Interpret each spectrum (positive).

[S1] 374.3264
strong (>30%): 268.300 [C18H38N+] 356.317 [C21H42NO3+]
medium (5-30%): 69.070 [C5H9+] 83.086 [C6H11+] 81.070 [C6H9+] 95.086 [C7H11+] 57.070 [C4H9+] 109.102 [C8H13+] 118.050 [C4H8NO3+] 71.086 [C5H11+]
Identity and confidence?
C21H44NO4+; most likely C21H43NO4 as [M+H]+. No structure assigned. (p = 0.93). RT 5.0 min.

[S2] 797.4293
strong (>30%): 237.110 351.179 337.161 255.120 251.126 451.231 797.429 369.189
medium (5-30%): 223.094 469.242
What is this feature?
No confident match or formula. RT 5.0 min.

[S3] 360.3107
strong (>30%): 342.301 [C20H40NO3+] 92.071 [C3H10NO2+] 74.060 [C3H8NO+]
medium (5-30%): 360.311 [C20H42NO4+ precursor] 324.290 [C20H38NO2+] 254.284 [C17H36N+] 343.305 109.101 [C8H13+] 69.070 [C5H9+] 102.055 [C4H8NO2+]
Best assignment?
C20H42NO4+; most likely C20H41NO4 as [M+H]+. No structure assigned. (p = 0.98). RT 4.6 min.

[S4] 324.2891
strong (>30%): 62.060 [C2H8NO+] 133.101 [C10H13+] 293.211 275.200 151.112 [C10H15O+] 81.070 [C6H9+] 95.086 [C7H11+] 109.101 [C8H13+] 67.055 [C5H7+] 107.086 [C8H11+]
Best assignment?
Level 3: NAE 18:2 | C20H37NO2 | [M+H]+. RT 4.9 min.

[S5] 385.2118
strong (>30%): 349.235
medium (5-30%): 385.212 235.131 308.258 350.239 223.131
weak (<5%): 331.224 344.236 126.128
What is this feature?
Unassigned. RT 4.7 min.

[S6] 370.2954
strong (>30%): 370.296 [C21H40NO4+ precursor] 81.070 [C6H9+] 95.086 [C7H11+] 69.070 [C5H9+] 109.101 [C8H13+] 227.128 [C12H19O4+] 71.086 [C5H11+] 310.273 [C19H36NO2+] 101.096 [C6H13O+] 165.092 [C10H13O2+]
What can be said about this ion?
Ion formula C21H40NO4+; adduct and structure open. (p = 1.00). RT 4.7 min.

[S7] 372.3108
strong (>30%): 97.101 [C7H13+] 83.086 [C6H11+] 95.086 [C7H11+] 81.070 [C6H9+] 69.070 [C5H9+] 109.101 [C8H13+] 111.117 [C8H15+] 57.070 [C4H9+] 71.086 [C5H11+] 67.055 [C5H7+]
What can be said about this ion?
C21H42NO4+; most likely C21H38O4 as [M+NH4]+. No structure assigned. Likely class: Fatty Acyls. (p = 0.90). RT 4.6 min.

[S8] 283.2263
strong (>30%): 95.086 [C7H11+] 109.101 [C8H13+] 81.070 [C6H9+] 205.195 [C15H25+] 69.070 [C5H9+] 121.101 [C9H13+] 123.117 [C9H15+] 135.117 [C10H15+] 57.070 [C4H9+] 67.055 [C5H7+]
Best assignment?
Ion formula C17H31O3+; adduct and structure open. (p = 0.99). RT 5.0 min.

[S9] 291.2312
strong (>30%): 291.232 [C19H31O2+ precursor] 93.070 [C7H9+] 107.086 [C8H11+] 81.070 [C6H9+] 121.101 [C9H13+] 95.086 [C7H11+] 135.117 [C10H15+] 79.054 [C6H7+] 133.101 [C10H13+] 149.133 [C11H17+]
Identity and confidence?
Ion formula C19H31O2+; adduct and structure open. Likely class: Fatty Acyls. (p = 1.00). RT 4.5 min.

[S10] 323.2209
strong (>30%): 291.195 [C18H27O3+] 127.075 [C7H11O2+]
medium (5-30%): 57.034 [C3H5O+] 81.070 [C6H9+] 273.185 [C18H25O2+] 109.065 [C7H9O+] 305.211 [C19H29O3+] 93.070 [C7H9+] 107.085 [C8H11+] 95.086 [C7H11+]
Which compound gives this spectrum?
Ion formula C19H31O4+; adduct and structure open. (p = 1.00). RT 4.6 min.

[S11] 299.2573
strong (>30%): 57.070 [C4H9+] 95.086 [C7H11+] 83.086 [C6H11+] 97.101 [C7H13+] 69.070 [C5H9+] 81.070 [C6H9+] 109.101 [C8H13+] 85.101 [C6H13+] 113.096 [C7H13O+] 111.117 [C8H15+]
Identity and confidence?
Ion formula C18H35O3+; adduct and structure open. (p = 1.00). RT 4.9 min.

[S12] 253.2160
strong (>30%): 95.086 [C7H11+] 57.070 [C4H9+] 81.070 [C6H9+] 69.070 [C5H9+] 109.101 [C8H13+] 83.086 [C6H11+] 97.101 [C7H13+] 67.055 [C5H7+] 123.117 [C9H15+] 217.195 [C16H25+]
Identity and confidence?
Level 3: related to the [M+H-2H2O]+ ion of 8-hydroxy-8-(3-octyloxiran-2-yl)octanoic acid, CCCCCCCCC1OC1C(O)CCCCCCC(=O)O, with -C2H2 (-26.0157 Da). Ion formula C16H29O2+. The link is tentative. RT 4.5 min.

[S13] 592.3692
strong (>30%): 97.065 [C6H9O+] 115.075 [C6H11O2+] 69.070 [C5H9+] 83.049 [C5H7O+]
medium (5-30%): 129.091 [C7H13O2+] 211.133 [C12H19O3+] 197.117 [C11H17O3+] 101.060 [C5H9O2+] 229.143 [C12H21O4+] 215.128 [C11H19O4+]
Annotation?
C29H54NO11+; most likely C29H50O11 as [M+NH4]+. No structure assigned. Likely class: Carboxylic acids and derivatives. (p = 0.96). RT 4.8 min.

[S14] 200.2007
strong (>30%): 200.201 [C12H26NO+ precursor] 74.097 [C4H12N+] 69.070 [C5H9+] 128.951
medium (5-30%): 70.065 [C4H8N+] 146.962 84.081 [C5H10N+] 83.085 [C6H11+] 158.962 55.055 [C4H7+]
Which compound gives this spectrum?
C12H26NO+; most likely C12H25NO as [M+H]+. No structure assigned. (p = 0.95). RT 4.9 min.

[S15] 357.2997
strong (>30%): 95.086 [C7H11+] 81.070 [C6H9+] 113.096 [C7H13O+] 265.252 [C18H33O+] 85.101 [C6H13+] 125.096 [C8H13O+] 109.101 [C8H13+] 67.055 [C5H7+] 57.034 [C3H5O+] 83.086 [C6H11+]
Best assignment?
Lipid MG 18:1 (C21H40O4, [M+H]+); chains and positions are not fixed. (p = 0.93). RT 4.6 min.

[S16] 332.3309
strong (>30%): 332.331 [C23H42N+ precursor] 91.054 [C7H7+]
medium (5-30%): 240.269 [C16H34N+] 58.066 [C3H8N+]
weak (<5%): 97.101 [C7H13+] 81.070 [C6H9+] 69.070 [C5H9+] 57.070 [C4H9+] 92.058 95.085
Identity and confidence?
[M]+ of C23H42N: Benzyl-dimethyl-tetradecylammonium, CCCCCCCCCCCCCC[N+](C)(C)Cc1ccccc1, or an isomer much like it. Likely class: Benzene and substituted derivatives. (p = 0.95). RT 4.9 min.
Chance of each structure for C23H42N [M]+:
- 0.95 Benzyl-dimethyl-tetradecylammonium, CCCCCCCCCCCCCC[N+](C)(C)Cc1ccccc1
- 0.05 other

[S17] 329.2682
strong (>30%): 187.133 [C10H19O3+] 133.101 [C10H13+] 113.096 [C7H13O+] 81.070 [C6H9+] 279.231 [C18H31O2+] 85.101 [C6H13+] 151.112 [C10H15O+] 67.055 [C5H7+] 83.086 [C6H11+] 109.101 [C8H13+]
Identity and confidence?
C19H37O4+; most likely C19H36O4 as [M+H]+. No structure assigned. Likely class: Fatty Acyls. (p = 0.82). RT 4.6 min.

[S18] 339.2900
strong (>30%): 109.101 [C8H13+] 95.086 [C7H11+] 69.070 [C5H9+] 298.273 83.086 [C6H11+] 321.278 [C21H37O2+] 60.045 123.117 [C9H15+] 97.101 [C7H13+] 81.070 [C6H9+]
Which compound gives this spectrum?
Ion formula C21H39O3+; adduct and structure open. (p = 0.99). RT 4.9 min.

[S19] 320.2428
strong (>30%): 89.023 [C3H5O3+] 145.086 [C7H13O3+]
medium (5-30%): 71.013 [C3H3O2+] 57.070 [C4H9+]
What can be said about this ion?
Ion formula C16H34NO5+; adduct and structure open. (p = 0.99). RT 5.0 min.

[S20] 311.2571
strong (>30%): 95.086 [C7H11+] 81.070 [C6H9+] 293.247 [C19H33O2+] 109.101 [C8H13+] 85.065 [C5H9O+] 57.070 [C4H9+] 123.117 [C9H15+] 67.055 [C5H7+]
medium (5-30%): 69.070 [C5H9+] 293.211
Identity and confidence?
Ion formula C19H35O3+; adduct and structure open. (p = 1.00). RT 4.8 min.

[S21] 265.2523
strong (>30%): 69.070 [C5H9+] 95.086 [C7H11+] 81.070 [C6H9+] 93.070 [C7H9+] 121.101 [C9H13+]
medium (5-30%): 135.117 [C10H15+] 67.055 [C5H7+] 83.086 [C6H11+] 265.252 [C18H33O+ precursor] 97.065 [C6H9O+]
What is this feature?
C18H34O2, seen as [M+H-H2O]+: FA 18:1. Belongs to fatty acid. RT 4.9 min.

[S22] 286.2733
strong (>30%): 62.060 [C2H8NO+]
medium (5-30%): 180.081 286.274 [C17H36NO2+ precursor] 269.247 [C17H33O2+] 181.089 57.070 [C4H9+] 95.086 [C7H11+] 69.070 [C5H9+] 71.086 [C5H11+] 81.070 [C6H9+]
Best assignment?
Level 3: NAE 15:0 | C17H35NO2 | [M+H]+. RT 4.7 min.

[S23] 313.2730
strong (>30%): 95.086 [C7H11+] 81.070 [C6H9+] 83.086 [C6H11+] 97.101 [C7H13+] 69.070 [C5H9+] 71.086 [C5H11+] 57.070 [C4H9+] 109.101 [C8H13+] 123.117 [C9H15+] 67.055 [C5H7+]
Identity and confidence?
Precursor ion composition C19H37O3+; no structure assigned. RT 4.8 min.

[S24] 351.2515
strong (>30%): 351.251 [C21H35O4+ precursor] 319.227 [C20H31O3+]
medium (5-30%): 223.131 177.128 [C12H17O+] 109.101 [C8H13+] 135.080 [C9H11O+] 173.117 [C9H17O3+] 107.086 [C8H11+] 69.070 [C5H9+] 137.096 [C9H13O+]
What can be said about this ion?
Ion formula C21H35O4+; adduct and structure open. (p = 1.00). RT 4.7 min.

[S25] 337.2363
strong (>30%): 235.169 [C15H23O2+] 337.236 [C20H33O4+ precursor]
medium (5-30%): 319.227 [C20H31O3+] 109.065 [C7H9O+] 57.070 [C4H9+] 81.070 [C6H9+] 236.173 95.086 [C7H11+] 85.065 [C5H9O+] 305.211 [C19H29O3+]
Which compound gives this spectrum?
Ion formula C20H33O4+; adduct and structure open. (p = 1.00). RT 4.7 min.

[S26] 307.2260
strong (>30%): 275.200 [C18H27O2+] 95.086 [C7H11+] 81.070 [C6H9+] 307.227 [C19H31O3+ precursor] 133.101 [C10H13+] 125.096 [C8H13O+] 67.055 [C5H7+] 107.086 [C8H11+] 105.070 [C8H9+] 119.086 [C9H11+]
What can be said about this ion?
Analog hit: FA 18:3;O2 | [M+H-H2O]+ | delta +14.0157 | +CH2. That gives C19H31O3+. Suggests one more CH2 (methylated form or homolog). The scaffold is a hypothesis. RT 5.0 min.

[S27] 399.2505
strong (>30%): 199.073 [C6H16O5P+] 57.070 [C4H9+ (*CCCC)] 101.096 [C6H13O+ (*CCOCCCC)] 299.161 [C12H28O6P+ (*OP(=O)(OCCOCCCC)OCCOCCCC)] 83.086 [C6H11+] 55.055 [C4H7+]
medium (5-30%): 98.984 [H4O4P+] 143.011 [C2H8O5P+] 399.249 [C18H40O7P+ precursor] 59.050 [C3H7O+]
What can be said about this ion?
Best structure, with high confidence: Tri(butoxyethyl)phosphate, CCCCOCCOP(=O)(OCCOCCCC)OCCOCCCC (C18H39O7P, [M+H]+). Likely class: Organic phosphoric acids and derivatives. (p = 0.97). RT 4.5 min.
Chance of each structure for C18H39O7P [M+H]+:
- 0.97 Tri(butoxyethyl)phosphate, CCCCOCCOP(=O)(OCCOCCCC)OCCOCCCC
- 0.03 other

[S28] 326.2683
strong (>30%): 156.138 [C9H18NO+] 326.269 [C19H36NO3+ precursor] 308.258 [C19H34NO2+]
medium (5-30%): 81.070 [C6H9+] 95.086 [C7H11+] 277.216 [C18H29O2+] 109.101 [C8H13+] 67.055 [C5H7+] 93.070 [C7H9+] 121.101 [C9H13+]
What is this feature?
Ion formula C19H36NO3+; adduct and structure open. (p = 1.00). RT 4.6 min.

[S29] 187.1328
strong (>30%): 109.101 [C8H13+] 67.055 [C5H7+]
medium (5-30%): 173.117 [C9H17O3+] 155.107 [C9H15O2+] 95.086 [C7H11+] 119.086 [C9H11+] 81.070 [C6H9+] 83.086 [C6H11+] 137.096 [C9H13O+]
weak (<5%): 59.050 [C3H7O+]
Identity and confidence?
C10H19O3+; most likely C10H18O3 as [M+H]+. No structure assigned. (p = 0.99). RT 4.5 min.
Chance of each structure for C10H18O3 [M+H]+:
- 0.33 Methyl 9-oxononanoate, COC(=O)CCCCCCCC=O
- 0.67 other

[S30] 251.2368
strong (>30%): 251.237 [C17H31O+ precursor] 125.096 [C8H13O+] 81.070 [C6H9+] 95.086 [C7H11+] 69.070 [C5H9+] 55.018 [C3H3O+] 67.055 [C5H7+] 55.055 [C4H7+]
medium (5-30%): 109.101 [C8H13+] 97.101 [C7H13+]
Which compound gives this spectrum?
Ion formula C17H31O+; adduct and structure open. (p = 1.00). RT 4.7 min.

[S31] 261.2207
strong (>30%): 57.070 [C4H9+] 89.060 261.221 [C18H29O+ precursor] 71.086 [C5H11+] 107.070 85.101 [C6H13+] 243.211 [C18H27+]
medium (5-30%): 121.101 [C9H13+] 95.086 [C7H11+] 135.117 [C10H15+]
What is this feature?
Ion formula C18H29O+; adduct and structure open. Possibly formed in the source. (p = 0.91). RT 4.7 min.

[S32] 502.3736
strong (>30%): 89.060 133.086 121.065 [C8H9O+] 359.207 [C18H31O7+] 71.086 [C5H11+] 165.091 [C10H13O2+]
medium (5-30%): 291.231 85.101 [C6H13+] 247.205 [C17H27O+] 177.112
Best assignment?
Ion formula C27H52NO7+; adduct and structure open. Likely class: Benzene and substituted derivatives. (p = 1.00). RT 4.8 min.

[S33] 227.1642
strong (>30%): 81.070 [C6H9+] 149.133 [C11H17+] 93.070 [C7H9+] 67.055 [C5H7+] 159.117 [C12H15+] 107.086 [C8H11+] 135.117 [C10H15+]
medium (5-30%): 95.086 [C7H11+] 195.138 [C12H19O2+] 79.054 [C6H7+]
What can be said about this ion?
C13H23O3+; most likely C13H22O3 as [M+H]+. No structure assigned. Likely class: Fatty Acyls. (p = 0.78). RT 4.6 min.

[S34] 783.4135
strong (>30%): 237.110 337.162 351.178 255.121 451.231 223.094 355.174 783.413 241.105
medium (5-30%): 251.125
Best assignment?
Unassigned. RT 4.9 min.

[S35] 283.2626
strong (>30%): 95.086 [C7H11+] 81.070 [C6H9+] 69.070 [C5H9+] 121.101 [C9H13+] 83.086 [C6H11+] 109.101 [C8H13+] 135.117 [C10H15+] 57.070 [C4H9+] 67.055 [C5H7+] 97.101 [C7H13+]
Identity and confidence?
C18H35O2+; most likely C18H34O2 as [M+H]+. No structure assigned. (p = 0.80). RT 4.8 min.

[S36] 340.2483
strong (>30%): 83.049 [C5H7O+]
medium (5-30%): 133.101 [C10H13+] 151.112 [C10H15O+] 95.086 [C7H11+] 81.070 [C6H9+] 109.101 [C8H13+] 107.086 [C8H11+] 93.070 [C7H9+] 55.055 [C4H7+] 67.055 [C5H7+]
What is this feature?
C19H34NO4+; most likely C19H30O4 as [M+NH4]+. No structure assigned. (p = 0.99). RT 4.7 min.

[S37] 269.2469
strong (>30%): 109.101 [C8H13+] 69.070 [C5H9+] 123.117 [C9H15+] 95.086 [C7H11+] 97.065 [C6H9O+] 83.086 [C6H11+] 137.133 [C10H17+]
medium (5-30%): 81.070 [C6H9+] 121.101 [C9H13+] 97.101 [C7H13+]
Best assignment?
C17H33O2+; most likely C17H32O2 as [M+H]+. No structure assigned. (p = 0.85). RT 4.6 min.
Chance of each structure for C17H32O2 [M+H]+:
- 0.16 CC(O)CC1C(C)(O)CCC2C(C)(C)CCCC21C
- 0.84 other

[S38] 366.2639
strong (>30%): 366.264 [C21H36NO4+ precursor] 307.225 [C19H31O3+] 306.242 [C19H32NO2+]
medium (5-30%): 324.253 [C19H34NO3+] 292.227 [C18H30NO2+] 140.143 [C9H18N+] 154.123 [C9H16NO+] 125.096 [C8H13O+] 275.200 [C18H27O2+] 97.101 [C7H13+]
What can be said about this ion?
Ion formula C21H36NO4+; adduct and structure open. (p = 0.99). RT 4.8 min.

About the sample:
Source given for the study: environmental samples
MS platform: Q Exactive
Preparation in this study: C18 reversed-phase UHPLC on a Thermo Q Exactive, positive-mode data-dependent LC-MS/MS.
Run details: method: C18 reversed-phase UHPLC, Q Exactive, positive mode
Dataset: EMP 500 Metabolomics
Keywords: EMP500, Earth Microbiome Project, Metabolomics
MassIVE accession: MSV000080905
